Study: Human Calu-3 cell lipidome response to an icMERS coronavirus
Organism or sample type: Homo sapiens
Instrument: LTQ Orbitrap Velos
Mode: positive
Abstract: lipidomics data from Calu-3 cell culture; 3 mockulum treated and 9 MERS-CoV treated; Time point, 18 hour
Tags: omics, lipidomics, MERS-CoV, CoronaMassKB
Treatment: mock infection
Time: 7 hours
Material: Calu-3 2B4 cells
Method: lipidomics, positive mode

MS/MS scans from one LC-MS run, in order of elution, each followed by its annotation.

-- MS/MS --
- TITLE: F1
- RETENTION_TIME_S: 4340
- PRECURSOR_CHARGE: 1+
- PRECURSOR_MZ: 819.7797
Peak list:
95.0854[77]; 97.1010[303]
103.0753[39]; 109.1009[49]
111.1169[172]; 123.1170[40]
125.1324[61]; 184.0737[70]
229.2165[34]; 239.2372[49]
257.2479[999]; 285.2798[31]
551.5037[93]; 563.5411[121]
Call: Ion C53H103O5+, likely [M+H]+ of C53H102O5; structure open.
Assigned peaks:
95.0854 C7H11+
97.1010 C7H13+
109.1009 C8H13+
111.1169 C8H15+
123.1170 C9H15+
125.1324 C9H17+
239.2372 C16H31O+
257.2479 C16H33O2+
551.5037 C35H67O4+
563.5411 C37H71O3+

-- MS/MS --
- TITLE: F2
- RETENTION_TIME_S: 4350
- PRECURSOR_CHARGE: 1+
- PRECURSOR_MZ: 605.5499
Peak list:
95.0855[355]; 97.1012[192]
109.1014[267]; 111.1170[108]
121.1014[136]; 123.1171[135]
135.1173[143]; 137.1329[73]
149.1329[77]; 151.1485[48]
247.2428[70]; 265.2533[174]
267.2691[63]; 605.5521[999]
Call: The ion is C39H73O4+. Likely class: Glycerolipids.
Assigned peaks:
95.0855 C7H11+
97.1012 C7H13+
109.1014 C8H13+
111.1170 C8H15+
121.1014 C9H13+
123.1171 C9H15+
135.1173 C10H15+
137.1329 C10H17+
149.1329 C11H17+
151.1485 C11H19+
247.2428 C18H31+
265.2533 C18H33O+
267.2691 C18H35O+
605.5521 C39H73O4+ (precursor)

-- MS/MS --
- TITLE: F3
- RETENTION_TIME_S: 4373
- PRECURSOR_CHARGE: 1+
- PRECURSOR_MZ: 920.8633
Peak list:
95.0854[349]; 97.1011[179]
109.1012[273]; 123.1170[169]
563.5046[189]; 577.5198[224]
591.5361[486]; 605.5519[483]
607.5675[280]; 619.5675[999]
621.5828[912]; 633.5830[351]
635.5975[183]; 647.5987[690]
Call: triacylglycerol; TG 55:1; C58H110O6; [M+NH4]+. Only the total of carbons and double bonds is known.
Assigned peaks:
95.0854 C7H11+
97.1011 C7H13+
109.1012 C8H13+
123.1170 C9H15+
563.5046 C36H67O4+
577.5198 C37H69O4+
591.5361 C38H71O4+
605.5519 C39H73O4+
607.5675 C39H75O4+
619.5675 C40H75O4+
621.5828 C40H77O4+
633.5830 C41H77O4+
635.5975 C41H79O4+
647.5987 C42H79O4+

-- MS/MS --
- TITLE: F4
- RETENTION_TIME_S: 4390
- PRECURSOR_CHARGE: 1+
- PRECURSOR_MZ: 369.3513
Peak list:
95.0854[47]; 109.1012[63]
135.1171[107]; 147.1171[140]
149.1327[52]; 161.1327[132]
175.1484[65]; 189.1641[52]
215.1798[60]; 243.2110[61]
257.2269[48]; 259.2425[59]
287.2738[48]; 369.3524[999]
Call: The ion is C27H45+. Likely class: Steroids and steroid derivatives.
Assigned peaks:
95.0854 C7H11+
109.1012 C8H13+
135.1171 C10H15+
147.1171 C11H15+
149.1327 C11H17+
161.1327 C12H17+
175.1484 C13H19+
189.1641 C14H21+
215.1798 C16H23+
243.2110 C18H27+
257.2269 C19H29+
259.2425 C19H31+
287.2738 C21H35+
369.3524 C27H45+ (precursor)

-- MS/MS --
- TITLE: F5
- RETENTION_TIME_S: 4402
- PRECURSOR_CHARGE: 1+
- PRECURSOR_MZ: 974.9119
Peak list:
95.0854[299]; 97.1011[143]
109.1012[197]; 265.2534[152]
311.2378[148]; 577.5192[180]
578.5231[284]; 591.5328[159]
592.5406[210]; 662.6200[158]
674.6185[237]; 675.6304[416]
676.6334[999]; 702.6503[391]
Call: Level 3: TG 59:2 | C62H116O6 | [M+NH4]+.
Assigned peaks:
95.0854 C7H11+
97.1011 C7H13+
109.1012 C8H13+
265.2534 C18H33O+
311.2378 C22H31O+
577.5192 C37H69O4+
675.6304 C44H83O4+
702.6503 C46H86O4+•

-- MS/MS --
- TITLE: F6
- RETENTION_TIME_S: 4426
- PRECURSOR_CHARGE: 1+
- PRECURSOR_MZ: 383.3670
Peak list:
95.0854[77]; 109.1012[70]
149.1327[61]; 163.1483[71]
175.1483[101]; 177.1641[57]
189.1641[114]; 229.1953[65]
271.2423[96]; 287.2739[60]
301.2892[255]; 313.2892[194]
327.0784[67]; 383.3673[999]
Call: The ion is C28H47+. Likely class: Steroids and steroid derivatives.
Assigned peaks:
95.0854 C7H11+
109.1012 C8H13+
149.1327 C11H17+
163.1483 C12H19+
175.1483 C13H19+
177.1641 C13H21+
189.1641 C14H21+
229.1953 C17H25+
271.2423 C20H31+
287.2739 C21H35+
301.2892 C22H37+
313.2892 C23H37+
383.3673 C28H47+ (precursor)

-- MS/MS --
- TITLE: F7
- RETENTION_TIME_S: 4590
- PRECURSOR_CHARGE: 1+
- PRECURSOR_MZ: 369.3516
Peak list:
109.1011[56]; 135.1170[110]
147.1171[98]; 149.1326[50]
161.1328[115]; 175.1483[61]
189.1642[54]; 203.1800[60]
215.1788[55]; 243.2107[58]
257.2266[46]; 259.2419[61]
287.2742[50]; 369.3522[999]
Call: The ion is C27H45+. Likely class: Steroids and steroid derivatives.
Assigned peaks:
109.1011 C8H13+
135.1170 C10H15+
147.1171 C11H15+
149.1326 C11H17+
161.1328 C12H17+
175.1483 C13H19+
189.1642 C14H21+
203.1800 C15H23+
215.1788 C16H23+
243.2107 C18H27+
257.2266 C19H29+
259.2419 C19H31+
287.2742 C21H35+
369.3522 C27H45+ (precursor)

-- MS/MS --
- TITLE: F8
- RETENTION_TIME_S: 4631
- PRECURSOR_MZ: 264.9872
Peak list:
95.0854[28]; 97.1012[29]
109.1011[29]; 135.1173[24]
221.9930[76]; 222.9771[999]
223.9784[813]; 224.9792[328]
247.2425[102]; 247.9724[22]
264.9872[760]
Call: Not annotated.

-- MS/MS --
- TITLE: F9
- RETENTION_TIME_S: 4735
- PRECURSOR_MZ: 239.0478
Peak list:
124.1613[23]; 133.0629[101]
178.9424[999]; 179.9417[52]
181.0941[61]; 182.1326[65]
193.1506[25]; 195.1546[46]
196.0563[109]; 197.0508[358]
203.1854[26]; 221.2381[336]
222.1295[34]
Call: Not annotated.

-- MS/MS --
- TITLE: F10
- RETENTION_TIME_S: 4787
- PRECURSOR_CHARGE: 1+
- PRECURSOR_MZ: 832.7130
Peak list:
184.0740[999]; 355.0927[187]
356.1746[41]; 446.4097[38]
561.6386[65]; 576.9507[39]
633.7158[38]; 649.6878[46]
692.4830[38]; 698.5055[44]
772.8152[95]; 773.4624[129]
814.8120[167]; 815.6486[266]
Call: ether phosphatidylcholine; PC O-40:0; C48H98NO7P; [M+H]+. Only the total of carbons and double bonds is known.
Assigned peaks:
184.0740 C5H15NO4P+
649.6878 C44H89O2+

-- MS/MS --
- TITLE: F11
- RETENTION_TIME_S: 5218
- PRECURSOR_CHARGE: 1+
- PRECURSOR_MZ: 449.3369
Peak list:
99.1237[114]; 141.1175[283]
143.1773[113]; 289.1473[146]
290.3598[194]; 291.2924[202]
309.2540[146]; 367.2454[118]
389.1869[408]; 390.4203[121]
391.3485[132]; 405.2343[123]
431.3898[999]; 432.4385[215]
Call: Unknown.

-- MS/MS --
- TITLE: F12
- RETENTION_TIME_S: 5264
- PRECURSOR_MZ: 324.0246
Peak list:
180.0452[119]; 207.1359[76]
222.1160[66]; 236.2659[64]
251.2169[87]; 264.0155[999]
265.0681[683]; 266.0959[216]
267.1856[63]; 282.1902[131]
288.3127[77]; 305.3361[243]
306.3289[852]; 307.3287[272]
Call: Unassigned.

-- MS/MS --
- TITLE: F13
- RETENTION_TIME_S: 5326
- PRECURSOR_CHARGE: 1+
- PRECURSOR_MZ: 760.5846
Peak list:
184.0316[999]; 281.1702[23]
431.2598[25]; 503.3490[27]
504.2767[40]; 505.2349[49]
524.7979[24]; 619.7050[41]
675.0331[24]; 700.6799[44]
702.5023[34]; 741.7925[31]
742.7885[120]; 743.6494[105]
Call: The ion is C42H83NO8P+.
